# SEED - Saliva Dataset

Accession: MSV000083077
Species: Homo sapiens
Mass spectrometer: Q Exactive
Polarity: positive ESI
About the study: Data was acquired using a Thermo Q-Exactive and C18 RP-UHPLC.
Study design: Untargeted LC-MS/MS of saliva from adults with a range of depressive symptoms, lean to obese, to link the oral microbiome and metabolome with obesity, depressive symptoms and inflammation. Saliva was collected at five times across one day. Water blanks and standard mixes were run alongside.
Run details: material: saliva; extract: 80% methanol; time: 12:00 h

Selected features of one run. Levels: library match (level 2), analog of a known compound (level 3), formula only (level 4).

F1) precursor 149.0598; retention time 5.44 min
65.039 7 C5H5+
79.054 11 C6H7+
90.903 10
91.054 29 C7H7+
93.070 54 C7H9+
105.070 8 C8H9+
107.049 9 C7H7O+
107.086 30
121.028 56 C7H5O2+
121.065 40 C8H9O+
121.101 27
130.029 10
131.929 7
149.060 100 C9H9O2+ (precursor)
Call: Composition C9H9O2+; not identified further. Confidence 1.00.

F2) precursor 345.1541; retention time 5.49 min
75.044 12 C3H7O2+
81.034 38 C5H5O+
95.049 53 C6H7O+
97.065 11 C6H9O+
99.044 99 C5H7O2+
109.028 22 C6H5O2+
111.044 29 C6H7O2+
113.060 22 C6H9O2+
125.060 37 C7H9O2+
127.076 13 C7H11O2+
139.039 28 C7H7O3+
141.055 47 C7H9O3+
155.070 100 C8H11O3+
345.155 31 C16H25O8+ (precursor)
Call: Composition C16H25O8+; not identified further. Confidence 0.93.

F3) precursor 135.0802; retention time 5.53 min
79.054 4 C6H7+
91.054 10 C7H7+
105.070 12 C8H9+
107.086 100 C8H11+
108.089 5
109.065 4
135.080 10 C9H11O+ (precursor)
Call: Composition C9H11O+; not identified further. Class: Benzene and substituted derivatives. Confidence 1.00.

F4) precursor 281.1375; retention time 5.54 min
57.034 14 C3H5O+
61.029 12 C2H5O2+
69.034 40 C4H5O+
81.034 6 C5H5O+
83.049 13 C5H7O+
85.029 14 C4H5O2+
91.039 10 C3H7O3+
107.086 50 C8H11+
111.044 12 C6H7O2+
119.086 8 C9H11+
129.055 11 C6H9O3+
135.080 100 C9H11O+
136.084 5
147.065 7 C6H11O4+
Call: Composition C15H21O5+; not identified further. Confidence 1.00.
Candidates for C15H22O6 [M+H-H2O]+, with the chance of each: 27% Cc1ccc(C2OC(CO)C(O)C(C(O)CO)O2)cc1C; 9% Cc1ccc(C2OCC(O)C(C(O)C(O)CO)O2)cc1C; 7% Cc1ccc(C2OCC(O)C(C(O)C(O)CO)O2)c(C)c1; 57% none of these

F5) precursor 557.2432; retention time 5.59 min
75.044 5 C3H7O2+
81.034 4
85.029 13 C4H5O2+
87.044 6 C4H7O2+
91.910 4
95.049 20 C6H7O+
99.044 24 C5H7O2+
109.029 4 C6H5O2+
125.059 9 C7H9O2+
127.039 4 C6H7O3+
127.075 5 C7H11O2+
141.055 24 C7H9O3+
155.070 100 C8H11O3+
173.081 5 C8H13O4+
Call: Composition C23H41O15+; not identified further. Confidence 0.97.

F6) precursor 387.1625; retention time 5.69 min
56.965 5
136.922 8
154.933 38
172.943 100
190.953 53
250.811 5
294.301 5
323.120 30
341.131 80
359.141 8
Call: Unassigned.

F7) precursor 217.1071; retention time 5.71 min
53.039 7 C4H5+
59.050 100 C3H7O+
71.049 8 C4H7O+
81.034 33 C5H5O+
85.065 8 C5H9O+
97.028 12 C5H5O2+
99.044 14 C5H7O2+
109.028 16 C6H5O2+
111.044 8 C6H7O2+
113.060 38 C6H9O2+
141.055 55 C7H9O3+
159.065 18 C7H11O4+
185.081 5 C9H13O4+
217.107 24 C10H17O5+ (precursor)
Call: Composition C10H17O5+; not identified further. Confidence 0.93.

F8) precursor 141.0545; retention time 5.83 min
53.039 13 C4H5+
71.049 15 C4H7O+
72.937 21
81.034 65 C5H5O+
85.065 11 C5H9O+
90.948 9
109.028 100 C6H5O2+
111.044 8 C6H7O2+
113.060 41 C6H9O2+
113.964 22
116.972 9
118.967 21
131.974 8
141.055 59 C7H9O3+ (precursor)
Call: Composition C7H9O3+; not identified further. Confidence 1.00.

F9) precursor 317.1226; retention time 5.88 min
56.965 22
81.034 35 C5H5O+
85.028 21 C4H5O2+
99.044 25 C5H7O2+
109.029 36 C6H5O2+
111.043 30 C6H7O2+
113.060 31 C6H9O2+
123.117 20 C9H15+
139.039 21 C7H7O3+
141.055 100 C7H9O3+
163.111 29 C11H15O+
215.144 37
271.206 38
317.126 22 C14H21O8+ (precursor)
Call: Composition C14H21O8+; not identified further. Confidence 0.95.

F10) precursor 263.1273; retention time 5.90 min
95.049 6 C6H7O+
113.060 12 C6H9O2+
133.065 100 C9H9O+
134.068 5
263.128 13 C15H19O4+ (precursor)
Call: Composition C15H19O4+; not identified further. Class: Benzene and substituted derivatives. Confidence 1.00.

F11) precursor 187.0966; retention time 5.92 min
59.050 7 C3H7O+
75.044 7 C3H7O2+
81.034 6 C5H5O+
83.086 6 C6H11+
88.022 35
95.049 47 C6H7O+
97.065 7 C6H9O+
101.060 18 C5H9O2+
111.044 62 C6H7O2+
112.052 29
122.964 6
127.075 100 C7H11O2+
155.070 19 C8H11O3+
187.097 17 C9H15O4+ (precursor)
Call: Composition C9H15O4+; not identified further. Confidence 0.98.

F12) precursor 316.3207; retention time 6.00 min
57.071 5 C4H9+
66.980 2
70.065 5
71.085 3 C5H11+
81.033 6
88.076 16
106.086 29
128.844 3
141.055 4
151.112 15
167.916 3
244.093 3
316.321 100 C19H42NO2+ (precursor)
Call: Composition C19H42NO2+; not identified further. Class: Fatty Acyls. Confidence 0.99.

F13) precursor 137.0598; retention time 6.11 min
67.055 13 C5H7+
70.942 15
79.054 17 C6H7+
81.070 26 C6H9+
91.054 17 C7H7+
93.070 8 C7H9+
95.049 13 C6H7O+
95.085 13
109.065 28 C7H9O+
109.076 15
109.101 12
111.968 10
119.085 9
137.060 100 C8H9O2+ (precursor)
Call: Composition C8H9O2+; not identified further. Confidence 1.00.

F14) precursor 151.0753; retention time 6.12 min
81.070 19 C6H9+
87.004 24
89.060 38
95.049 19 C6H7O+
95.085 29 C7H11+
105.070 93 C8H9+
107.086 48 C8H11+
109.076 11
110.071 19
123.081 19 C8H11O+
124.087 16
128.020 28
133.065 58 C9H9O+
151.075 100 C9H11O2+ (precursor)
Call: Composition C9H11O2+; not identified further. Confidence 1.00.

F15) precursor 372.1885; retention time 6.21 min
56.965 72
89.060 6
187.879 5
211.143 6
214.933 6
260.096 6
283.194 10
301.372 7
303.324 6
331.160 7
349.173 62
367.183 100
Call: Not annotated.

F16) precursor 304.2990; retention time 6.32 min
57.070 2
58.066 21 C3H8N+
89.059 3
91.054 62 C7H7+
212.237 34 C14H30N+
244.781 3
262.253 16 C18H32N+
304.300 100 C21H38N+ (precursor)
Call: [M]+ of C21H38N: Benzododecinium, CCCCCCCCCCCC[N+](C)(C)Cc1ccccc1, or an isomer much like it. Class: Benzene and substituted derivatives. Confidence 0.95.
Candidates for C21H38N [M]+, with the chance of each: 95% Benzododecinium, CCCCCCCCCCCC[N+](C)(C)Cc1ccccc1; 5% none of these

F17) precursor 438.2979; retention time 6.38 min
84.081 9 C5H10N+
155.011 6 C3H8O5P+
266.284 100 C18H36N+
267.288 13
284.294 45 C18H38NO+
285.299 4
364.261 5 C18H39NO4P+
420.287 17 C21H43NO5P+
421.291 4
438.298 18 C21H45NO6P+ (precursor)
Call: [M+H]+ of LPE O-16:1, C21H44NO6P; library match, given at the level the spectrum supports. Belongs to ether lysophosphatidylethanolamine.

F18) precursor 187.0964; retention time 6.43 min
75.045 9 C3H7O2+
88.022 74
91.912 8
95.049 35 C6H7O+
101.060 7 C5H9O2+
111.044 53 C6H7O2+
112.052 13
125.060 8 C7H9O2+
127.076 100 C7H11O2+
135.994 7
145.087 8
155.070 8 C8H11O3+
159.081 7
187.098 32 C9H15O4+ (precursor)
Call: Composition C9H15O4+; not identified further. Confidence 0.98.

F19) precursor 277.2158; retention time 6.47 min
67.055 23 C5H7+
69.070 8 C5H9+
71.086 23 C5H11+
79.055 32 C6H7+
81.070 36 C6H9+
93.070 55 C7H9+
95.086 26 C7H11+
99.081 21 C6H11O+
107.086 33 C8H11+
121.101 40 C9H13+
135.117 49 C10H15+
151.112 8 C10H15O+
259.206 9 C18H27O+
277.216 100 C18H29O2+ (precursor)
Call: Composition C18H29O2+; not identified further. Class: Fatty Acyls. Confidence 1.00.

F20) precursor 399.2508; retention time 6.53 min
55.055 34 C4H7+
57.070 93 C4H9+ (*CCCC)
59.050 9 C3H7O+
83.086 35 C6H11+
98.984 20 H4O4P+
101.096 51 C6H13O+ (*CCOCCCC)
125.000 7 C2H6O4P+
143.011 21 C2H8O5P+
199.073 100 C6H16O5P+
299.162 31 C12H28O6P+ (*OP(=O)(OCCOCCCC)OCCOCCCC)
399.252 5 C18H40O7P+ (precursor)
Call: Best structure, with high confidence: Tri(butoxyethyl)phosphate, CCCCOCCOP(=O)(OCCOCCCC)OCCOCCCC (C18H39O7P, [M+H]+). Class: Organic phosphoric acids and derivatives. Confidence 0.97.
Candidates for C18H39O7P [M+H]+, with the chance of each: 97% Tri(butoxyethyl)phosphate, CCCCOCCOP(=O)(OCCOCCCC)OCCOCCCC; 3% none of these

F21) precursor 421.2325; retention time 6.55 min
141.089 2 C6H14NaO2+
146.982 45 C2H5NaO4P+
203.044 5 C6H13NaO4P+
221.055 15 C6H15NaO5P+
321.144 32 C12H27NaO6P+
322.148 2
421.233 100 C18H39NaO7P+ (precursor)
Call: Ion C18H39NaO7P+, likely [M+Na]+ of C18H39O7P; structure open. Class: Organic phosphoric acids and derivatives. Confidence 1.00.
Candidates for C18H39O7P [M+Na]+, with the chance of each: 17% Tri(butoxyethyl)phosphate, CCCCOCCOP(=O)(OCCOCCCC)OCCOCCCC; 83% none of these

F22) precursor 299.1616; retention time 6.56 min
55.055 42 C4H7+
57.070 100 C4H9+ (*CCCC)
59.050 7 C3H7O+
60.045 21
81.034 17
83.086 41 C6H11+
98.984 11 H4O4P+
101.096 75 C6H13O+ (*CCOCCCC)
109.028 19
111.044 5
125.000 11
143.010 9 C2H8O5P+
199.073 85 C6H16O5P+ (*OP(=O)(O)OCCOCCCC)
299.162 8 C12H28O6P+ (precursor)
Call: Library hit: Bis(2-butoxyethyl) hydrogen phosphate; C12H27O6P; [M+H]+; CCCCOCCOP(=O)(O)OCCOCCCC. Possibly an in-source product of F20.

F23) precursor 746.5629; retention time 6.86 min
57.070 45 C4H9+
71.086 40 C5H11+
73.065 4
85.101 23 C6H13+
87.044 13 C4H7O2+
89.060 100 C4H9O2+
117.091 13 C6H13O2+
133.086 57 C6H13O3+
177.112 16 C8H17O4+
Call: Ion C37H80NO13+, likely [M+NH4]+ of C37H76O13; structure open. Class: Organooxygen compounds. Confidence 0.97.
Candidates for C37H76O13 [M+NH4]+, with the chance of each: 30% CCCCCCCCCCCCCOCCOCCOCCOCCOCCOCCOCCOCCOCCOCCOCCOCCO; 6% CC(C)CCCCCCCCCCOCCOCCOCCOCCOCCOCCOCCOCCOCCOCCOCCOCCO; 64% none of these

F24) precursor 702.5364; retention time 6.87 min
57.070 38 C4H9+
69.070 6 C5H9+
71.086 32 C5H11+
73.065 10 C4H9O+
85.101 18 C6H13+
87.044 11 C4H7O2+
89.060 100 C4H9O2+
117.091 9 C6H13O2+
133.086 64 C6H13O3+
177.113 18 C8H17O4+
Call: Ion C35H76NO12+, likely [M+NH4]+ of C35H72O12; structure open. Class: Organooxygen compounds. Confidence 0.95.
Candidates for C35H72O12 [M+NH4]+, with the chance of each: 30% CCCCCCCCCCCCCOCCOCCOCCOCCOCCOCCOCCOCCOCCOCCOCCO; 8% CC(C)CCCCCCCCCCOCCOCCOCCOCCOCCOCCOCCOCCOCCOCCOCCO; 62% none of these

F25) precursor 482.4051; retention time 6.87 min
53.977 4
57.070 59 C4H9+
71.086 59 C5H11+
85.101 35 C6H13+
89.060 100
133.086 61
177.112 28
283.176 43 C12H27O7+
341.305 16
346.341 5
381.041 5
395.214 18
465.381 19 C25H53O7+
Call: Ion C25H56NO7+, likely [M+NH4]+ of C25H52O7; structure open. Class: Organooxygen compounds. Confidence 0.97.
Candidates for C25H52O7 [M+NH4]+, with the chance of each: 30% CCCCCCCCCCCCCOCCOCCOCCOCCOCCOCCO; 11% CC(C)CCCCCCCCCCOCCOCCOCCOCCOCCOCCO; 59% none of these

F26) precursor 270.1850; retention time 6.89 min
57.034 35 C3H5O+
73.065 14 C4H9O+
172.112 4
212.143 8 C15H18N+
214.159 100 C15H20N+
215.163 9
270.185 25 C18H24NO+ (precursor)
Call: Ion C18H24NO+, likely [M+H]+ of C18H23NO; structure open. Confidence 0.95.

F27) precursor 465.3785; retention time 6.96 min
57.070 57 C4H9+
69.070 4
71.086 48 C5H11+
85.101 25 C6H13+
86.066 3
89.060 100
117.091 4 C6H13O2+
122.842 3
133.086 57
177.113 13
283.174 6
314.209 4
Call: Ion C25H53O7+, likely [M+H]+ of C25H52O7; structure open. Class: Organooxygen compounds. Confidence 0.97.
Candidates for C25H52O7 [M+H]+, with the chance of each: 30% CCCCCCCCCCCCCOCCOCCOCCOCCOCCOCCO; 12% CC(C)CCCCCCCCCCOCCOCCOCCOCCOCCOCCO; 58% none of these

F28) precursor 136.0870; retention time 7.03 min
70.942 16
79.055 5 C6H7+
81.070 6 C6H9+
88.953 5
91.054 7
93.070 5
94.065 4 C6H8N+
94.899 17
95.060 16 C5H7N2+
96.068 5
109.065 7
109.076 50 C6H9N2+
111.968 5
136.087 100 C7H10N3+ (precursor)
Call: Composition C7H10N3+; not identified further. Confidence 1.00.

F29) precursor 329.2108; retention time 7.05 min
171.081 5 C12H11O+
187.112 100 C13H15O+
188.115 6
199.112 4 C14H15O+
213.128 7 C15H17O+
227.144 9 C16H19O+
269.189 11 C19H25O+
329.211 11 C21H29O3+ (precursor)
Call: Composition C21H29O3+; not identified further. Class: Prenol lipids. Confidence 1.00.

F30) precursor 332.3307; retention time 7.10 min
57.070 14 C4H9+
58.066 17 C3H8N+
71.086 15 C5H11+
85.101 5 C6H13+
89.060 13
91.054 44 C7H7+
221.066 3
240.268 23 C16H34N+
279.691 3
332.331 100 C23H42N+ (precursor)
Call: [M]+ of C23H42N: Benzyl-dimethyl-tetradecylammonium, CCCCCCCCCCCCCC[N+](C)(C)Cc1ccccc1, or an isomer much like it. Class: Benzene and substituted derivatives. Confidence 0.95.
Candidates for C23H42N [M]+, with the chance of each: 95% Benzyl-dimethyl-tetradecylammonium, CCCCCCCCCCCCCC[N+](C)(C)Cc1ccccc1; 5% none of these

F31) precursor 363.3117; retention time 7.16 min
57.070 26 C4H9+
71.086 16 C5H11+
73.065 4 C4H9O+
79.991 3
85.101 8 C6H13+
89.060 100
107.070 5 C4H11O3+
133.086 39
184.931 5
195.122 5 C8H19O5+
236.167 4
Call: Formula C20H42O5, ion [M+H]+. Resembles 3,6,9,12-Tetraoxatetracosan-1-ol (CCCCCCCCCCCCOCCOCCOCCOCCO) but not peak for peak; possibly an isomer. Chain isomers are possible.

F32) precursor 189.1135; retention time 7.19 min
107.060 7 C6H7N2+
148.087 24 C8H10N3+
149.024 11
161.059 7
172.087 13 C10H10N3+
189.115 100 C10H13N4+ (precursor)
Call: Composition C10H13N4+; not identified further. Confidence 0.98.

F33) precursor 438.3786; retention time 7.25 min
57.070 37 C4H9+
71.086 40 C5H11+
85.101 26 C6H13+
89.060 100
99.117 4
133.086 65
151.096 5 C6H15O4+
177.112 10
195.123 3
239.149 38 C10H23O6+
421.352 12 C23H49O6+
Call: Ion C23H52NO6+, likely [M+NH4]+ of C23H48O6; structure open. Class: Organooxygen compounds. Confidence 0.99.
Candidates for C23H48O6 [M+NH4]+, with the chance of each: 30% 2-[2-[2-[2-(2-tridecoxyethoxy)ethoxy]ethoxy]ethoxy]ethanol, CCCCCCCCCCCCCOCCOCCOCCOCCOCCO; 70% none of these
